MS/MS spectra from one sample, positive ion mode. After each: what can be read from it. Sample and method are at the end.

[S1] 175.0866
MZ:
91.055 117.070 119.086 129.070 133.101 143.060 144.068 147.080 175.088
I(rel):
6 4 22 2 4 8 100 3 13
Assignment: Likely formula C10H10N2O ([M+H]+, ion C10H11N2O+). Estimated probability 0.78. tR 606 s.
Peaks: 175.088 C10H11N2O+ precursor; 144.068 C9H8N2+•; 143.060 C9H7N2+ (loss of CH4O); 119.086 C9H11+ (loss of CN2O); 91.055 C7H7+ (loss of C3H4N2O)

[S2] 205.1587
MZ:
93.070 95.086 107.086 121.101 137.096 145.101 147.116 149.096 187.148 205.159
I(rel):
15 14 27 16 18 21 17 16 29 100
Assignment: Composition C14H21O+; not identified further. Estimated probability 1.00. tR 618 s.
Peaks: 205.159 C14H21O+ precursor; 187.148 C14H19+ (loss of H2O); 149.096 C10H13O+ (loss of C4H8); 147.116 C11H15+ (loss of C3H6O); 145.101 C11H13+ (loss of C3H8O); 137.096 C9H13O+ (loss of C5H8); 121.101 C9H13+ (loss of C5H8O); 107.086 C8H11+ (loss of C6H10O); 95.086 C7H11+ (loss of C7H10O); 93.070 C7H9+ (loss of C7H12O)

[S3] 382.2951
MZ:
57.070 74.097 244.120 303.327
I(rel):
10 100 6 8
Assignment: Composition C22H40NO4+; not identified further. Estimated probability 0.97. tR 618 s.
Peaks: 74.097 C4H12N+; 57.070 C4H9+

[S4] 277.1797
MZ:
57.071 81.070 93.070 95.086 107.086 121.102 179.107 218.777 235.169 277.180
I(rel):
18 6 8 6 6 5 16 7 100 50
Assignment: Composition C17H25O3+; not identified further. Estimated probability 1.00. tR 619 s.
Peaks: 277.180 C17H25O3+ precursor; 235.169 C15H23O2+ (loss of C2H2O); 179.107 C11H15O2+ (loss of C6H10O); 121.102 C9H13+ (loss of C8H12O3); 107.086 C8H11+ (loss of C9H14O3); 95.086 C7H11+ (loss of C10H14O3); 93.070 C7H9+ (loss of C10H16O3); 81.070 C6H9+ (loss of C11H16O3); 57.071 C4H9+

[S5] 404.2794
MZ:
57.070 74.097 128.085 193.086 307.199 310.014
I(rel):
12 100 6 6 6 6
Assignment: Composition C24H38NO4+; not identified further. Another ion of the same compound would help confirm this. Estimated probability 0.97. tR 620 s.
Peaks: 193.086 C11H13O3+; 74.097 C4H12N+; 57.070 C4H9+

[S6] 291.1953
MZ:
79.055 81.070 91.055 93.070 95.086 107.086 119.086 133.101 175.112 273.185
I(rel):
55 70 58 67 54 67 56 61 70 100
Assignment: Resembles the [M+H-H2O]+ spectrum of FA 18:4;O (m/z 275.2006); the precursor differs by +O. That gives C18H27O3+. Suggests an extra oxygen (hydroxylated or oxidized form). The link is tentative. tR 623 s.
Peaks: 273.185 C18H25O2+ (loss of H2O); 175.112 C12H15O+ (loss of C6H12O2); 133.101 C10H13+ (loss of C8H14O3); 119.086 C9H11+ (loss of C9H16O3); 107.086 C8H11+ (loss of C10H16O3); 95.086 C7H11+ (loss of C11H16O3); 93.070 C7H9+ (loss of C11H18O3); 91.055 C7H7+; 81.070 C6H9+; 79.055 C6H7+

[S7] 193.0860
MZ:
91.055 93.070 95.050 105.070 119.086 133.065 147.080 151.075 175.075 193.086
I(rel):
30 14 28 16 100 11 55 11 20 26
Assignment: Composition C11H13O3+; not identified further. Estimated probability 1.00. tR 630 s.
Peaks: 193.086 C11H13O3+ precursor; 175.075 C11H11O2+ (loss of H2O); 151.075 C9H11O2+ (loss of C2H2O); 147.080 C10H11O+ (loss of CH2O2); 133.065 C9H9O+ (loss of C2H4O2); 119.086 C9H11+ (loss of C2H2O3); 105.070 C8H9+ (loss of C3H4O3); 95.050 C6H7O+ (loss of C5H6O2); 93.070 C7H9+ (loss of C4H4O3); 91.055 C7H7+ (loss of C4H6O3)

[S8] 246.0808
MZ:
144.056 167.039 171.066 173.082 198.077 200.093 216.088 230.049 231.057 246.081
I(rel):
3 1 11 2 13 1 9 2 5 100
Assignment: Likely formula C11H11N5S ([M+H]+, ion C11H12N5S+). Estimated probability 0.97. tR 630 s.
Peaks: 246.081 C11H12N5S+ precursor; 231.057 C10H9N5S+•; 230.049 C10H8N5S+ (loss of CH4); 200.093 C10H10N5+ (loss of CH2S); 198.077 C10H8N5+ (loss of CH4S); 173.082 C9H9N4+ (loss of C2H3NS); 171.066 C9H7N4+ (loss of C2H5NS); 167.039 C6H7N4S+ (loss of C5H5N); 144.056 C8H6N3+ (loss of C3H6N2S)

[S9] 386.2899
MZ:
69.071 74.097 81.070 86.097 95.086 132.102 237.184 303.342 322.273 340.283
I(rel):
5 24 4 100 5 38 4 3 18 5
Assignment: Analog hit: FA 14:1 amide of leucine | [M+H]+ | delta +46.0055 | +CH2O2. Ion C21H40NO5+, neutral C21H39NO5. Treat the relationship as a lead only. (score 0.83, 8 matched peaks). tR 631 s.
Peaks: 132.102 C6H14NO2+; 95.086 C7H11+; 86.097 C5H12N+; 81.070 C6H9+; 69.071 C5H9+

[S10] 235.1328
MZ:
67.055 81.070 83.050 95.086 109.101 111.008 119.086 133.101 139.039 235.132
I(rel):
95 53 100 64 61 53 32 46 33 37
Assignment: Composition C14H19O3+; not identified further. Estimated probability 0.95. tR 631 s.
Peaks: 235.132 C14H19O3+ precursor; 139.039 C7H7O3+ (loss of C7H12); 133.101 C10H13+ (loss of C4H6O3); 119.086 C9H11+ (loss of C5H8O3); 111.008 C5H3O3+ (loss of C9H16); 109.101 C8H13+ (loss of C6H6O3); 95.086 C7H11+ (loss of C7H8O3); 83.050 C5H7O+ (loss of C9H12O2); 81.070 C6H9+ (loss of C8H10O3); 67.055 C5H7+ (loss of C9H12O3)
Candidates for C14H18O3 [M+H]+, with the chance of each: CC=CC=CCCCCc1cc(O)cc(=O)o1 (in silico) 0.14; 6-[(E)-6-cyclopropylhex-4-enyl]-4-hydroxypyran-2-one, O=c1cc(O)cc(CCCC=CCC2CC2)o1 0.04; not listed 0.82

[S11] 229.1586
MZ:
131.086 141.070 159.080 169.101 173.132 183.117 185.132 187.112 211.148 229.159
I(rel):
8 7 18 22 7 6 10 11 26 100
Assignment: Composition C16H21O+; not identified further. Estimated probability 1.00. tR 634 s.
Peaks: 229.159 C16H21O+ precursor; 211.148 C16H19+ (loss of H2O); 187.112 C13H15O+ (loss of C3H6); 185.132 C14H17+ (loss of C2H4O); 183.117 C14H15+ (loss of C2H6O); 173.132 C13H17+ (loss of C3H4O); 169.101 C13H13+ (loss of C3H8O); 159.080 C11H11O+ (loss of C5H10); 141.070 C11H9+ (loss of C5H12O); 131.086 C10H11+ (loss of C6H10O)

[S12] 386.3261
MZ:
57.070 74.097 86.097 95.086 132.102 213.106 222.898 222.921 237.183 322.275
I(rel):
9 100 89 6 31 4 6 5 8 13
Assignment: Composition C22H44NO4+; not identified further. Likely class: Carboxylic acids and derivatives. Estimated probability 0.99. tR 634 s.
Peaks: 322.275 C20H36NO2+ (loss of C2H8O2); 132.102 C6H14NO2+; 95.086 C7H11+; 86.097 C5H12N+; 74.097 C4H12N+; 57.070 C4H9+

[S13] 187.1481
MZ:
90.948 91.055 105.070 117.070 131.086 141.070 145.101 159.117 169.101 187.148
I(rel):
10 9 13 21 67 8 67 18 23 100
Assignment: Composition C14H19+; not identified further. Estimated probability 0.99. tR 634 s.
Peaks: 187.148 C14H19+ precursor; 159.117 C12H15+ (loss of C2H4); 145.101 C11H13+ (loss of C3H6); 131.086 C10H11+ (loss of C4H8); 117.070 C9H9+ (loss of C5H10); 105.070 C8H9+ (loss of C6H10); 91.055 C7H7+ (loss of C7H12)

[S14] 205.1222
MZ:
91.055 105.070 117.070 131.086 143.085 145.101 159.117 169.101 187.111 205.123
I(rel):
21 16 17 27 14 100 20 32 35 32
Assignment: Composition C13H17O2+; not identified further. Estimated probability 0.99. tR 637 s.
Peaks: 205.123 C13H17O2+ precursor; 187.111 C13H15O+ (loss of H2O); 169.101 C13H13+ (loss of 2 H2O); 159.117 C12H15+ (loss of CH2O2); 145.101 C11H13+ (loss of C2H4O2); 143.085 C11H11+ (loss of C2H6O2); 131.086 C10H11+ (loss of C3H6O2); 117.070 C9H9+ (loss of C4H8O2); 105.070 C8H9+ (loss of C5H8O2); 91.055 C7H7+ (loss of C6H10O2)

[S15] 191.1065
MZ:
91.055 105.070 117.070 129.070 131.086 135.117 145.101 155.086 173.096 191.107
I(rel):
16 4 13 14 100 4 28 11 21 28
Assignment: Composition C12H15O2+; not identified further. Estimated probability 1.00. tR 637 s.
Peaks: 191.107 C12H15O2+ precursor; 173.096 C12H13O+ (loss of H2O); 155.086 C12H11+ (loss of 2 H2O); 145.101 C11H13+ (loss of CH2O2); 135.117 C10H15+ (loss of C2O2); 131.086 C10H11+ (loss of C2H4O2); 129.070 C10H9+ (loss of C2H6O2); 117.070 C9H9+ (loss of C3H6O2); 105.070 C8H9+ (loss of C4H6O2); 91.055 C7H7+ (loss of C5H8O2)

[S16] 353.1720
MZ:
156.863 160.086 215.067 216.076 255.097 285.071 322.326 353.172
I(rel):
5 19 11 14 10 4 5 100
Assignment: Composition C20H26NaO4+; not identified further. Another ion of the same compound would help confirm this. Estimated probability 0.94. tR 637 s.
Peaks: 353.172 C20H26NaO4+ precursor; 216.076 C11H13NaO3+•; 215.067 C11H12NaO3+ (loss of C9H14O)

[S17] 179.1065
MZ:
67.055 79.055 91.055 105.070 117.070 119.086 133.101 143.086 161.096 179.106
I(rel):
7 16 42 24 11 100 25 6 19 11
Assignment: Composition C11H15O2+; not identified further. Estimated probability 1.00. tR 637 s.
Peaks: 179.106 C11H15O2+ precursor; 161.096 C11H13O+ (loss of H2O); 143.086 C11H11+ (loss of 2 H2O); 133.101 C10H13+ (loss of CH2O2); 119.086 C9H11+ (loss of C2H4O2); 117.070 C9H9+ (loss of C2H6O2); 105.070 C8H9+ (loss of C3H6O2); 91.055 C7H7+ (loss of C4H8O2); 79.055 C6H7+ (loss of C5H8O2); 67.055 C5H7+ (loss of C6H8O2)

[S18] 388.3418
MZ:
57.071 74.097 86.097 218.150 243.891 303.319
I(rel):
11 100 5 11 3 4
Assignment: Composition C22H46NO4+; not identified further. Estimated probability 0.95. tR 640 s.
Peaks: 86.097 C5H12N+; 74.097 C4H12N+; 57.071 C4H9+

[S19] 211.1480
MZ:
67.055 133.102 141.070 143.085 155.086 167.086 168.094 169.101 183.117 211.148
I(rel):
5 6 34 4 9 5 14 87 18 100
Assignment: Composition C16H19+; not identified further. Estimated probability 0.99. tR 640 s.
Peaks: 211.148 C16H19+ precursor; 183.117 C14H15+ (loss of C2H4); 169.101 C13H13+ (loss of C3H6); 168.094 C13H12+•; 167.086 C13H11+ (loss of C3H8); 155.086 C12H11+ (loss of C4H8); 143.085 C11H11+ (loss of C5H8); 141.070 C11H9+ (loss of C5H10); 133.102 C10H13+ (loss of C6H6); 67.055 C5H7+ (loss of C11H12)

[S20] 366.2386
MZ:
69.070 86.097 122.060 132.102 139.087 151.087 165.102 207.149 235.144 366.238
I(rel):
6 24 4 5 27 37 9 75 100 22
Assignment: Likely formula C19H31N3O4 ([M+H]+, ion C19H32N3O4+). Likely class: Carboxylic acids and derivatives. Estimated probability 0.79. tR 643 s.
Peaks: 366.238 C19H32N3O4+ precursor; 235.144 C13H19N2O2+ (loss of C6H13NO2); 207.149 C12H19N2O+ (loss of C7H13NO3); 165.102 C9H13N2O+; 151.087 C8H11N2O+; 139.087 C7H11N2O+; 132.102 C6H14NO2+; 122.060 C7H8NO+; 86.097 C5H12N+; 69.070 C5H9+

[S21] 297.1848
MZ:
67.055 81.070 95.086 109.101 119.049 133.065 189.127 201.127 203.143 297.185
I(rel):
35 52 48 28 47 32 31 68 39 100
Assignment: Composition C20H25O2+; not identified further. Estimated probability 1.00. tR 645 s.
Peaks: 297.185 C20H25O2+ precursor; 203.143 C14H19O+ (loss of C6H6O); 201.127 C14H17O+ (loss of C6H8O); 189.127 C13H17O+ (loss of C7H8O); 133.065 C9H9O+ (loss of C11H16O); 119.049 C8H7O+ (loss of C12H18O); 109.101 C8H13+ (loss of C12H12O2); 95.086 C7H11+; 81.070 C6H9+; 67.055 C5H7+

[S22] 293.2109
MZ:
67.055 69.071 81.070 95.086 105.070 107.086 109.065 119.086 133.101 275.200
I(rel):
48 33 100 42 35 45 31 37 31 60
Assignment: Composition C18H29O3+; not identified further. Likely class: Fatty Acyls. Estimated probability 1.00. tR 647 s.
Peaks: 275.200 C18H27O2+ (loss of H2O); 133.101 C10H13+ (loss of C8H16O3); 119.086 C9H11+ (loss of C9H18O3); 109.065 C7H9O+ (loss of C11H20O2); 107.086 C8H11+ (loss of C10H18O3); 105.070 C8H9+ (loss of C10H20O3); 95.086 C7H11+ (loss of C11H18O3); 81.070 C6H9+; 69.071 C5H9+; 67.055 C5H7+

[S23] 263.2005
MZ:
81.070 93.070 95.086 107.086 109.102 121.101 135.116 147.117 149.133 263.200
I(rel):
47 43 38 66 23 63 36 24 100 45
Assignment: Composition C17H27O2+; not identified further. Estimated probability 1.00. tR 649 s.
Peaks: 263.200 C17H27O2+ precursor; 149.133 C11H17+ (loss of C6H10O2); 147.117 C11H15+ (loss of C6H12O2); 135.116 C10H15+ (loss of C7H12O2); 121.101 C9H13+ (loss of C8H14O2); 109.102 C8H13+ (loss of C9H14O2); 107.086 C8H11+ (loss of C9H16O2); 95.086 C7H11+ (loss of C10H16O2); 93.070 C7H9+ (loss of C10H18O2); 81.070 C6H9+ (loss of C11H18O2)

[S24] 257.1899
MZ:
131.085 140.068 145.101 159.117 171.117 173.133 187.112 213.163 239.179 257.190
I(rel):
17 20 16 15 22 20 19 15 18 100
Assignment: Composition C18H25O+; not identified further. Estimated probability 0.99. tR 649 s.
Peaks: 257.190 C18H25O+ precursor; 239.179 C18H23+ (loss of H2O); 187.112 C13H15O+ (loss of C5H10); 173.133 C13H17+ (loss of C5H8O); 171.117 C13H15+ (loss of C5H10O); 159.117 C12H15+ (loss of C6H10O); 145.101 C11H13+ (loss of C7H12O); 131.085 C10H11+ (loss of C8H14O)

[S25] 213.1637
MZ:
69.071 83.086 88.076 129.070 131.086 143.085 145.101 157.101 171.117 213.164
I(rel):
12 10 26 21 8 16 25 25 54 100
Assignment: Composition C16H21+; not identified further. Estimated probability 0.99. tR 651 s.
Peaks: 213.164 C16H21+ precursor; 171.117 C13H15+ (loss of C3H6); 157.101 C12H13+ (loss of C4H8); 145.101 C11H13+ (loss of C5H8); 143.085 C11H11+ (loss of C5H10); 131.086 C10H11+ (loss of C6H10); 129.070 C10H9+ (loss of C6H12); 83.086 C6H11+ (loss of C10H10); 69.071 C5H9+ (loss of C11H12)
Candidates for C16H22O [M+H-H2O]+, with the chance of each: 1,1,4a-trimethyl-3,4,9,9a-tetrahydro-2H-fluoren-9-ol, CC1(C)CCCC2(C)c3ccccc3C(O)C12 0.12; 1,4a-dimethyl-2,3,4,9,10,10a-hexahydrophenanthren-1-ol, CC1(O)CCCC2(C)c3ccccc3CCC12 0.06; not listed 0.82

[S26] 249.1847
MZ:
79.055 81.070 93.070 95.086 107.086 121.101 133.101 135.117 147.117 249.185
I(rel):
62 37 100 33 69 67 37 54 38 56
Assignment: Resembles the [M+H-H2O]+ spectrum of FA 18:3;O (m/z 277.2162); the precursor differs by -C2H4. Ion formula C16H25O2+. tR 652 s.
Peaks: 249.185 C16H25O2+ precursor; 147.117 C11H15+ (loss of C5H10O2); 135.117 C10H15+ (loss of C6H10O2); 133.101 C10H13+ (loss of C6H12O2); 121.101 C9H13+ (loss of C7H12O2); 107.086 C8H11+ (loss of C8H14O2); 95.086 C7H11+ (loss of C9H14O2); 93.070 C7H9+ (loss of C9H16O2); 81.070 C6H9+ (loss of C10H16O2); 79.055 C6H7+ (loss of C10H18O2)

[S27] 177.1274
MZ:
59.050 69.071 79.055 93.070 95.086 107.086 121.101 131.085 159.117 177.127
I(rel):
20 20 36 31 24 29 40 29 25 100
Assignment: Composition C12H17O+; not identified further. Estimated probability 1.00. tR 652 s.
Peaks: 177.127 C12H17O+ precursor; 159.117 C12H15+ (loss of H2O); 131.085 C10H11+ (loss of C2H6O); 121.101 C9H13+ (loss of C3H4O); 107.086 C8H11+ (loss of C4H6O); 95.086 C7H11+ (loss of C5H6O); 93.070 C7H9+ (loss of C5H8O); 79.055 C6H7+ (loss of C6H10O); 69.071 C5H9+ (loss of C7H8O); 59.050 C3H7O+ (loss of C9H10)

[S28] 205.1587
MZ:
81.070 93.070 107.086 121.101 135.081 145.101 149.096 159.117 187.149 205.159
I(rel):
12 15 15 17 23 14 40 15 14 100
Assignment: Composition C14H21O+; not identified further. Estimated probability 1.00. tR 656 s.
Peaks: 205.159 C14H21O+ precursor; 187.149 C14H19+ (loss of H2O); 159.117 C12H15+ (loss of C2H6O); 149.096 C10H13O+ (loss of C4H8); 145.101 C11H13+ (loss of C3H8O); 135.081 C9H11O+ (loss of C5H10); 121.101 C9H13+ (loss of C5H8O); 107.086 C8H11+ (loss of C6H10O); 93.070 C7H9+ (loss of C7H12O); 81.070 C6H9+ (loss of C8H12O)

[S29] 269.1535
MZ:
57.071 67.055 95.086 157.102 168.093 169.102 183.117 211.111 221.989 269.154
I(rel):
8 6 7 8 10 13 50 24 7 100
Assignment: Composition C18H21O2+; not identified further. Estimated probability 0.97. tR 656 s.
Peaks: 269.154 C18H21O2+ precursor; 183.117 C14H15+ (loss of C4H6O2); 169.102 C13H13+ (loss of C5H8O2); 168.093 C13H12+•; 157.102 C12H13+ (loss of C6H8O2); 95.086 C7H11+ (loss of C11H10O2); 67.055 C5H7+; 57.071 C4H9+

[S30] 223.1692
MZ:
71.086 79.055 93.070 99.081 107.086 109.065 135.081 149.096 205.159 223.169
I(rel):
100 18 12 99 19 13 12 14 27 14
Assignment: Composition C14H23O2+; not identified further. Estimated probability 0.99. tR 656 s.
Peaks: 223.169 C14H23O2+ precursor; 205.159 C14H21O+ (loss of H2O); 149.096 C10H13O+ (loss of C4H10O); 135.081 C9H11O+ (loss of C5H12O); 109.065 C7H9O+ (loss of C7H14O); 107.086 C8H11+ (loss of C6H12O2); 99.081 C6H11O+ (loss of C8H12O); 93.070 C7H9+ (loss of C7H14O2); 79.055 C6H7+ (loss of C8H16O2); 71.086 C5H11+ (loss of C9H12O2)

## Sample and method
Species: Calothrix sp. PCC 6303
MS platform: Q Exactive HF
Preparation in this study: Shaking flask cultures centrifuged; supernatant extracted by SPE, cell pellet extracted with 80% methanol; Q Exactive HF non-targeted LC-MS/MS.
Setting: shaking flask culture
Extract: solid phase extraction
Material: culture supernatant
Data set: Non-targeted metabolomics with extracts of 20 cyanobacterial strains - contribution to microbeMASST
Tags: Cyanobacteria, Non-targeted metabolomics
